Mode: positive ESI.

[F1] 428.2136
217.119;0.22,
203.104;0.18,
177.055;0.15 <C10H9O3+>,
145.050;0.35 <C6H9O4+>,
127.040;0.21 <C6H7O3+>,
107.050;0.20 <C7H7O+>,
86.097;0.28,
85.029;0.52 <C4H5O2+>,
70.066;1.00,
69.071;0.16 <C5H9+>
Annotation: The ion is C17H34NO11+. Observed at 6.2 min.

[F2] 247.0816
127.039;1.00 <C6H7O3+>,
109.029;0.69 <C6H5O2+>,
99.045;0.24 <C5H7O2+>,
97.029;0.59 <C5H5O2+>,
85.066;0.23 <C5H9O+>,
85.029;0.79 <C4H5O2+>,
81.034;0.69 <C5H5O+>,
70.066;0.23,
69.034;0.35 <C4H5O+>,
57.071;0.19 <C4H9+>
Annotation: Best formula C10H14O7 as [M+H]+; not identified further. Observed at 6.6 min.

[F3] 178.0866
178.086;1.00 <C10H12NO2+ (precursor)>,
151.075;0.21 <C9H11O2+ loss of HCN>,
150.092;0.45 <C9H12NO+ loss of CO>,
147.044;0.76 <C9H7O2+ loss of CH5N>,
132.081;0.21 <C9H10N+ loss of CH2O2>,
119.086;0.23 <C9H11+ loss of CHNO2>,
119.050;0.51 <C8H7O+ loss of C2H5NO>,
105.071;0.23 <C8H9+ loss of C2H3NO2>,
91.055;0.53 <C7H7+ loss of C3H5NO2>,
88.022;0.44
Annotation: The ion is C10H12NO2+. Observed at 6.7 min.
Ranked candidates for C10H13NO3 [M+H-H2O]+: Tyrosine methyl ester, COC(=O)C(N)Cc1ccc(O)cc1, p=4%; N-Methyltyrosine, CNC(Cc1ccc(O)cc1)C(=O)O, p=4%; N-Acetyldopamine, CC(=O)NCCc1ccc(O)c(O)c1, p=3%; other, p=89%

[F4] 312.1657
163.061;0.18 <C6H11O5+>,
145.050;0.53 <C6H9O4+>,
127.039;0.31 <C6H7O3+>,
109.029;0.07 <C6H5O2+>,
97.029;0.25 <C5H5O2+>,
91.040;0.08 <C3H7O3+>,
85.029;1.00 <C4H5O2+>,
69.071;0.14 <C5H9+>,
69.034;0.12 <C4H5O+>,
61.029;0.09 <C2H5O2+>
Annotation: Likely formula C12H22O8 ([M+NH4]+, ion C12H26NO8+). Observed at 6.1 min.

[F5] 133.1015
133.102;1.00 <C10H13+ (precursor)>,
131.086;0.07,
118.079;0.05,
106.074;0.12,
105.071;0.82 <C8H9+ loss of C2H4>,
93.071;0.04 <C7H9+ loss of C3H4>,
91.055;0.19 <C7H7+ loss of C3H6>,
79.055;0.05 <C6H7+ loss of C4H6>,
69.071;0.15 <C5H9+ loss of C5H4>,
55.055;0.05 <C4H7+ loss of C6H6>
Annotation: The ion is C10H13+. Likely class: Benzene and substituted derivatives. Observed at 6.1 min.

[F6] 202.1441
202.144;0.19 <C10H20NO3+ (precursor)>,
185.137;0.17,
184.134;1.00 <C10H18NO2+ loss of H2O>,
166.123;0.43 <C10H16NO+ loss of 2 H2O>,
138.128;0.09 <C9H16N+ loss of CH2O2 + H2O>,
127.051;0.08,
121.102;0.08 <C9H13+ loss of CH7NO3>,
93.071;0.10 <C7H9+>,
81.071;0.16 <C6H9+>,
79.055;0.09 <C6H7+>
Annotation: Likely formula C10H19NO3 ([M+H]+, ion C10H20NO3+). Observed at 6.6 min.
Ranked candidates for C10H19NO3 [M+H]+: 10-amino-9-oxodecanoic acid, NCC(=O)CCCCCCCC(=O)O, p=10%; other, p=90%

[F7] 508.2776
508.278;0.16 <C24H38N5O7+ (precursor)>,
376.224;0.11,
296.125;0.46 <C13H18N3O5+>,
213.160;0.15 <C11H21N2O2+>,
185.165;0.21 <C10H21N2O+>,
137.079;0.08,
136.076;1.00 <C8H10NO+>,
133.061;0.18 <C4H9N2O3+>,
86.097;0.44 <C5H12N+>,
72.082;0.41 <C4H10N+>
Annotation: Likely formula C24H37N5O7 ([M+H]+, ion C24H38N5O7+). Likely class: Polypeptides. Observed at 6.3 min.

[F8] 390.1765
187.061;0.13 <C8H11O5+>,
181.050;0.13 <C9H9O4+>,
167.034;0.16 <C8H7O4+>,
149.024;0.99 <C8H5O3+>,
127.039;0.15 <C6H7O3+>,
109.029;0.09 <C6H5O2+>,
107.050;1.00 <C7H7O+>,
85.029;0.14 <C4H5O2+>,
81.034;0.10 <C5H5O+>,
71.086;0.14 <C5H11+>
Annotation: Likely formula C17H24O9 ([M+NH4]+, ion C17H28NO9+). Observed at 6.6 min.

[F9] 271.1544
253.144;0.57,
235.133;1.00 <C14H19O3+ loss of 2 H2O>,
121.065;0.58 <C8H9O+>,
119.086;0.60 <C9H11+>,
107.050;0.81 <C7H7O+>,
99.045;0.68 <C5H7O2+>,
95.086;0.65 <C7H11+>,
93.071;0.63 <C7H9+>,
91.055;0.64 <C7H7+>,
71.050;0.76 <C4H7O+>
Annotation: Likely formula C14H22O5 ([M+H]+, ion C14H23O5+). Observed at 6.3 min.

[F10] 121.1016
121.102;0.79 <C9H13+ (precursor)>,
105.071;0.28 <C8H9+ loss of CH4>,
103.055;0.17,
95.050;0.07,
94.074;0.11,
94.066;0.14,
93.071;1.00 <C7H9+ loss of C2H4>,
91.055;0.28 <C7H7+ loss of C2H6>,
79.055;0.55 <C6H7+ loss of C3H6>,
67.055;0.18 <C5H7+ loss of C4H6>
Annotation: The ion is C9H13+. Observed at 6.1 min.

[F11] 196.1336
196.134;1.00 <C11H18NO2+ (precursor)>,
179.119;0.42,
178.123;0.47 <C11H16NO+ loss of H2O>,
178.087;0.44,
150.092;0.43 <C9H12NO+ loss of C2H6O>,
141.103;0.66,
137.071;0.54,
137.060;0.57 <C8H9O2+ loss of C3H9N>,
134.097;0.53 <C9H12N+ loss of C2H6O2>,
126.055;0.89 <C6H8NO2+ loss of C5H10>
Annotation: The ion is C11H18NO2+. Observed at 6.1 min.

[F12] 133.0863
116.071;0.11,
106.074;0.11,
106.066;0.09,
105.071;0.69,
91.055;0.18,
88.077;0.08,
74.069;0.09,
74.061;0.06,
73.066;1.00 <C4H9O+ loss of C2H4O2>,
55.055;0.16 <C4H7+ loss of C2H6O3>
Annotation: Likely formula C6H12O3 ([M+H]+, ion C6H13O3+). Observed at 6.7 min.

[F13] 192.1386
192.139;0.63 <C12H18NO+ (precursor)>,
175.088;0.10,
161.060;0.52,
133.102;0.20 <C10H13+ loss of C2H5NO>,
133.065;0.96 <C9H9O+ loss of C3H9N>,
105.071;1.00 <C8H9+ loss of C4H9NO>,
98.061;0.14 <C5H8NO+ loss of C7H10>,
95.050;0.11 <C6H7O+ loss of C6H11N>,
91.055;0.19 <C7H7+>,
59.050;0.13 <C3H7O+>
Annotation: The ion is C12H18NO+. Observed at 6.6 min.

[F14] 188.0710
188.070;0.47 <C11H10NO2+ (precursor)>,
171.065;0.21,
170.061;1.00 <C11H8NO+ loss of H2O>,
161.096;0.12,
146.061;0.08 <C9H8NO+ loss of C2H2O>,
143.069;0.08,
142.066;0.31 <C10H8N+ loss of CH2O2>,
115.055;0.11 <C9H7+ loss of C2H3NO2>,
85.029;0.10 <C4H5O2+>,
81.034;0.14 <C5H5O+>
Annotation: The ion is C11H10NO2+. Observed at 6.1 min.

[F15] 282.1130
282.113;0.57 <C17H16NO3+ (precursor)>,
160.073;0.16,
159.068;1.00 <C10H9NO+•>,
158.061;0.11 <C10H8NO+>,
133.087;0.02,
130.066;0.07 <C9H8N+>,
123.045;0.24 <C7H7O2+>,
114.962;0.02,
100.076;0.02,
89.061;0.04
Annotation: Likely formula C17H15NO3 ([M+H]+, ion C17H16NO3+). Observed at 6.7 min.

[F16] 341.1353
324.145;0.31,
236.078;0.60 <C8H14NO7+>,
178.072;0.20 <C6H12NO5+>,
163.061;1.00 <C6H11O5+>,
145.050;0.46 <C6H9O4+>,
137.060;0.42 <C8H9O2+>,
127.040;0.39 <C6H7O3+>,
107.050;0.31 <C7H7O+>,
97.029;0.20 <C5H5O2+>,
85.029;0.92 <C4H5O2+>
Annotation: The ion is C15H21N2O7+. Observed at 6.3 min.

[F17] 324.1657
205.071;0.87 <C8H13O6+>,
187.061;0.76,
163.061;0.20 <C6H11O5+>,
145.050;0.38 <C6H9O4+>,
127.040;0.78 <C6H7O3+>,
109.029;0.60 <C6H5O2+>,
97.029;0.31 <C5H5O2+>,
85.029;1.00 <C4H5O2+>,
81.034;0.49 <C5H5O+>,
69.034;0.45 <C4H5O+>
Annotation: Likely formula C13H22O8 ([M+NH4]+, ion C13H26NO8+). Observed at 6.5 min.

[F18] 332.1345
154.058;0.08,
153.055;0.72 <C8H9O3+>,
135.044;0.22 <C8H7O2+>,
127.040;0.06 <C6H7O3+>,
123.045;0.19 <C7H7O2+>,
108.053;0.07,
107.050;1.00 <C7H7O+>,
104.071;0.14,
86.097;0.06,
85.029;0.11 <C4H5O2+>
Annotation: Likely formula C14H18O8 ([M+NH4]+, ion C14H22NO8+). Observed at 6.0 min.

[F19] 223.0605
206.082;0.15,
205.050;0.23 <C11H9O4+ loss of H2O>,
178.073;0.21,
177.055;0.15 <C10H9O3+ loss of CH2O2>,
162.064;0.16,
161.060;1.00 <C10H9O2+ loss of CH2O3>,
133.065;0.74 <C9H9O+ loss of C2H2O4>,
105.071;0.18 <C8H9+>,
93.071;0.16 <C7H9+>,
91.055;0.20 <C7H7+>
Annotation: The ion is C11H11O5+. Observed at 6.4 min.

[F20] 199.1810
199.181;0.41 <C11H23N2O+ (precursor)>,
182.082;0.13,
181.099;0.11,
172.076;0.13,
163.087;0.16,
154.086;0.14,
139.076;0.13,
100.076;0.33 <C5H10NO+ loss of C6H13N>,
84.081;0.10 <C5H10N+>,
74.097;1.00 <C4H12N+>
Annotation: Likely formula C11H22N2O ([M+H]+, ion C11H23N2O+). Likely class: Organic carbonic acids and derivatives. Observed at 6.1 min.
Ranked candidates for C11H22N2O [M+H]+: 3-cyclohexyl-1,1-diethylurea, CCN(CC)C(=O)NC1CCCCC1, p=16%; 3-(cyclopentylmethyl)-1,1-diethylurea, CCN(CC)C(=O)NCC1CCCC1, p=5%; other, p=79%

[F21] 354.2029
354.205;1.00 <C17H28N3O5+ (precursor)>,
336.193;0.17 <C17H26N3O4+ loss of H2O>,
308.197;0.10,
163.123;0.08 <C10H15N2+>,
118.087;0.08 <C5H12NO2+>,
117.103;0.14 <C5H13N2O+>,
107.050;0.15 <C7H7O+>,
100.076;0.15 <C5H10NO+>,
84.081;0.17 <C5H10N+>,
58.066;0.13 <C3H8N+>
Annotation: C17H28N3O5+ fits the precursor and fragments; [M+H]+ of C17H27N3O5. Structure not assigned. Observed at 6.5 min.

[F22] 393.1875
375.178;0.21 <C16H27N2O8+ loss of H2O>,
190.108;0.19 <C8H16NO4+>,
186.077;0.17 <C8H12NO4+>,
168.066;0.27 <C8H10NO3+>,
144.102;0.17 <C7H14NO2+>,
144.066;0.20 <C6H10NO3+>,
138.055;1.00 <C7H8NO2+>,
126.056;0.42 <C6H8NO2+>,
96.045;0.13 <C5H6NO+>,
84.045;0.26 <C4H6NO+>
Annotation: Likely formula C16H28N2O9 ([M+H]+, ion C16H29N2O9+). Observed at 6.1 min.
Ranked candidates for C16H28N2O9 [M+H]+: CC(=O)NC1C(O)OC(CO)C(O)C1OC(C)C(=O)NC(C(=O)O)C(C)C (in silico), p=10%; CC(=O)NC(C=O)C(OC(C)C(=O)NC(C(=O)O)C(C)C)C(O)C(O)CO (in silico), p=3%; other, p=87%

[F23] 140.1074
140.107;1.00 <C8H14NO+ (precursor)>,
122.097;0.25 <C8H12N+ loss of H2O>,
122.061;0.26,
95.086;0.36 <C7H11+ loss of CH3NO>,
95.050;0.14 <C6H7O+ loss of C2H7N>,
94.066;0.16 <C6H8N+ loss of C2H6O>,
81.071;0.39 <C6H9+ loss of C2H5NO>,
81.034;0.13 <C5H5O+ loss of C3H9N>,
71.050;0.46 <C4H7O+ loss of C4H7N>,
67.055;0.23 <C5H7+ loss of C3H7NO>
Annotation: The ion is C8H14NO+. Observed at 6.1 min.

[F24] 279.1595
262.109;0.06,
164.071;0.09,
150.027;0.11,
149.024;1.00 <C8H5O3+>,
147.092;0.05,
146.060;0.05,
120.081;0.06,
110.060;0.05,
107.050;0.05 <C7H7O+>,
57.071;0.11 <C4H9+>
Annotation: Likely formula C16H22O4 ([M+H]+, ion C16H23O4+). Likely class: Benzene and substituted derivatives. Observed at 6.7 min.
Ranked candidates for C16H22O4 [M+H]+: Octyl hydrogen phthalate, CCCCCCCCOC(=O)c1ccccc1C(=O)O, p=10%; Diisobutyl phthalate, CC(C)COC(=O)c1ccccc1C(=O)OCC(C)C, p=10%; Dibutyl phthalate, CCCCOC(=O)c1ccccc1C(=O)OCCCC, p=7%; Butyl isobutyl phthalate, CCCCOC(=O)c1ccccc1C(=O)OCC(C)C, p=4%; other, p=69%

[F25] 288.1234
167.090;0.09,
166.087;0.69 <C9H12NO2+>,
156.077;0.06,
131.050;0.03,
124.048;0.07,
123.045;0.76 <C7H7O2+>,
121.085;0.11,
120.081;1.00 <C8H10N+>,
110.072;0.18,
107.050;0.04 <C7H7O+>
Annotation: Likely formula C16H17NO4 ([M+H]+, ion C16H18NO4+). Likely class: Carboxylic acids and derivatives. Observed at 6.4 min.

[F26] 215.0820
215.082;0.71 <C12H11N2O2+ (precursor)>,
170.080;0.16,
169.077;1.00 <C11H9N2+ loss of CH2O2>,
155.071;0.02,
137.071;0.03,
125.024;0.03,
107.050;0.04 <C7H7O+>,
81.034;0.04,
80.050;0.03,
70.066;0.04
Annotation: Likely formula C12H10N2O2 ([M+H]+, ion C12H11N2O2+). Observed at 6.1 min.
Ranked candidates for C12H10N2O2 [M+H]+: 4,9-dihydro-3H-pyrido[3,4-b]indole-3-carboxylic acid, O=C(O)C1Cc2c([nH]c3ccccc23)C=N1, p=29%; other, p=71%

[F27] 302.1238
206.082;0.43 <C11H12NO3+ loss of C2H8O4>,
182.082;1.00 <C9H12NO3+>,
178.087;0.16 <C10H12NO2+>,
164.071;0.20 <C9H10NO2+>,
152.071;0.16 <C8H10NO2+>,
145.050;0.16 <C6H9O4+>,
140.071;0.47 <C7H10NO2+>,
127.039;0.23 <C6H7O3+>,
97.029;0.40 <C5H5O2+>,
85.029;0.86 <C4H5O2+>
Annotation: Likely formula C13H19NO7 ([M+H]+, ion C13H20NO7+). Observed at 6.5 min.
Ranked candidates for C13H19NO7 [M+H]+: CCC1=C(C)C(=O)N(C2OC(CO)C(O)C(O)C2O)C1=O, p=20%; other, p=80%

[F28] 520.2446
520.246;0.61 <C21H38N5O8S+ (precursor)>,
371.193;0.31 <C16H27N4O6+>,
271.097;0.34,
187.072;0.26 <C7H11N2O4+>,
185.129;0.26 <C9H17N2O2+>,
159.077;0.17 <C6H11N2O3+>,
157.134;0.25 <C8H17N2O+>,
150.059;0.34 <C5H12NO2S+>,
102.056;0.28 <C4H8NO2+>,
86.097;1.00 <C5H12N+>
Annotation: Likely formula C21H37N5O8S ([M+H]+, ion C21H38N5O8S+). Likely class: Polypeptides. Observed at 6.5 min.

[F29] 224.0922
193.086;0.41,
189.103;0.20,
168.078;0.25 <C9H12O3+•>,
167.071;0.47 <C9H11O3+ loss of C2H3NO>,
165.091;0.45 <C10H13O2+ loss of CHNO2>,
165.055;0.31 <C9H9O3+ loss of C2H5NO>,
151.076;1.00 <C9H11O2+ loss of C2H3NO2>,
121.065;0.32 <C8H9O+>,
93.071;0.38 <C7H9+>,
91.055;0.26 <C7H7+>
Annotation: The ion is C11H14NO4+. Observed at 6.7 min.

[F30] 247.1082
247.108;0.23 <C13H15N2O3+ (precursor)>,
230.082;0.26 <C13H12NO3+ loss of NH3>,
174.092;0.21 <C11H12NO+ loss of C2H3NO2>,
156.081;1.00 <C11H10N+ loss of C2H5NO3>,
127.040;0.28 <C6H7O3+>,
109.029;0.23 <C6H5O2+>,
105.071;0.16 <C8H9+>,
86.097;0.23,
85.029;0.19 <C4H5O2+>,
81.034;0.19 <C5H5O+>
Annotation: Likely formula C13H14N2O3 ([M+H]+, ion C13H15N2O3+). Observed at 6.2 min.
Ranked candidates for C13H14N2O3 [M+H]+: O=C(O)C1Cc2c([nH]c3ccccc23)C(CO)N1, p=43%; 2-amino-5-(1H-indol-3-yl)-4-oxopentanoic acid, NC(CC(=O)Cc1c[nH]c2ccccc12)C(=O)O, p=4%; other, p=53%

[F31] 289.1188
289.119;1.00 <C15H17N2O4+ (precursor)>,
271.108;0.13,
244.117;0.18,
243.113;0.87 <C14H15N2O2+ loss of CH2O2>,
242.082;0.20 <C14H12NO3+ loss of CH5NO>,
214.087;0.05 <C13H12NO2+ loss of C2H5NO2>,
201.103;0.18 <C12H13N2O+ loss of C3H4O3>,
135.045;0.11 <C8H7O2+>,
134.097;0.06 <C9H12N+>,
124.040;0.05 <C6H6NO2+>
Annotation: Likely formula C15H16N2O4 ([M+H]+, ion C15H17N2O4+). Observed at 6.2 min.
Ranked candidates for C15H16N2O4 [M+H]+: C=C1C2=C(C(=O)C(C)=C(OC)C2=O)N2CC3C(N3C)C12O, p=6%; O=C1CNC2(O)C3Cc4ccc(O)c5c4C2(CCN3)C1O5, p=4%; other, p=90%

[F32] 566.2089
513.160;0.17,
179.071;0.21 <C10H11O3+>,
145.050;0.17 <C6H9O4+>,
127.040;0.35 <C6H7O3+>,
109.029;0.21 <C6H5O2+>,
107.050;1.00 <C7H7O+>,
101.024;0.31 <C4H5O3+>,
97.029;0.22 <C5H5O2+>,
91.055;0.58 <C7H7+>,
85.029;0.41 <C4H5O2+>
Annotation: Likely formula C23H32O15 ([M+NH4]+, ion C23H36NO15+). Observed at 6.2 min.

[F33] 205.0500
205.050;0.12 <C11H9O4+ (precursor)>,
187.040;0.15 <C11H7O3+ loss of H2O>,
162.064;0.16,
161.060;1.00 <C10H9O2+ loss of CO2>,
149.024;0.13 <C8H5O3+ loss of C3H4O>,
134.069;0.12,
133.065;0.90 <C9H9O+ loss of C2O3>,
105.071;0.23 <C8H9+ loss of C3O4>,
97.029;0.14 <C5H5O2+>,
85.029;0.17 <C4H5O2+>
Annotation: The ion is C11H9O4+. Observed at 6.4 min.

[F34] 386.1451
386.144;0.18 <C17H24NO9+ (precursor)>,
368.135;0.41 <C17H22NO8+ loss of H2O>,
351.128;0.16,
350.124;0.65 <C17H20NO7+ loss of 2 H2O>,
144.066;0.26 <C6H10NO3+>,
126.055;0.73 <C6H8NO2+>,
108.045;1.00 <C6H6NO+>,
98.061;0.17 <C5H8NO+>,
97.029;0.37 <C5H5O2+>,
91.055;0.11 <C7H7+>
Annotation: Likely formula C17H23NO9 ([M+H]+, ion C17H24NO9+). Observed at 6.5 min.

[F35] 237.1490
237.151;0.04 <C14H21O3+ (precursor)>,
220.097;0.25,
219.139;0.03,
121.065;1.00 <C8H9O+>,
103.055;0.03,
95.050;0.03,
93.071;0.09 <C7H9+>,
91.055;0.03,
81.071;0.03,
67.055;0.03
Annotation: Likely formula C14H20O3 ([M+H]+, ion C14H21O3+). Likely class: Phenols. Observed at 6.7 min.

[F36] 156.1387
156.139;1.00 <C9H18NO+ (precursor)>,
139.087;0.13,
110.072;0.09,
97.066;0.12 <C6H9O+ loss of C3H9N>,
95.086;0.21 <C7H11+ loss of C2H7NO>,
93.071;0.26 <C7H9+ loss of C2H9NO>,
86.097;0.18 <C5H12N+ loss of C4H6O>,
79.055;0.15 <C6H7+ loss of C3H11NO>,
69.071;0.24 <C5H9+ loss of C4H9NO>,
67.055;0.09 <C5H7+ loss of C4H11NO>
Annotation: The ion is C9H18NO+. Observed at 6.7 min.

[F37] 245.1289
245.129;0.57 <C14H17N2O2+ (precursor)>,
228.122;0.22,
227.118;1.00 <C14H15N2O+ loss of H2O>,
200.127;0.08,
199.124;0.44 <C13H15N2+ loss of CH2O2>,
186.059;0.12,
124.076;0.06 <C7H10NO+>,
86.097;0.26 <C5H12N+>,
85.029;0.05 <C4H5O2+>,
83.050;0.04 <C5H7O+>
Annotation: The ion is C14H17N2O2+. Observed at 6.5 min.

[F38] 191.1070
191.107;0.25 <C12H15O2+ (precursor)>,
174.055;0.65,
146.061;0.46,
145.102;0.20 <C11H13+ loss of CH2O2>,
140.035;0.24,
133.102;0.20 <C10H13+ loss of C2H2O2>,
133.065;1.00 <C9H9O+ loss of C3H6O>,
131.086;0.29 <C10H11+ loss of C2H4O2>,
105.071;0.56 <C8H9+ loss of C4H6O2>,
58.066;0.21
Annotation: The ion is C12H15O2+. Another ion of the same compound would help confirm this. Observed at 6.8 min.

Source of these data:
Source: Cyrtopodium glutiniferum
Mass spectrometer: Q Exactive Plus
Preparation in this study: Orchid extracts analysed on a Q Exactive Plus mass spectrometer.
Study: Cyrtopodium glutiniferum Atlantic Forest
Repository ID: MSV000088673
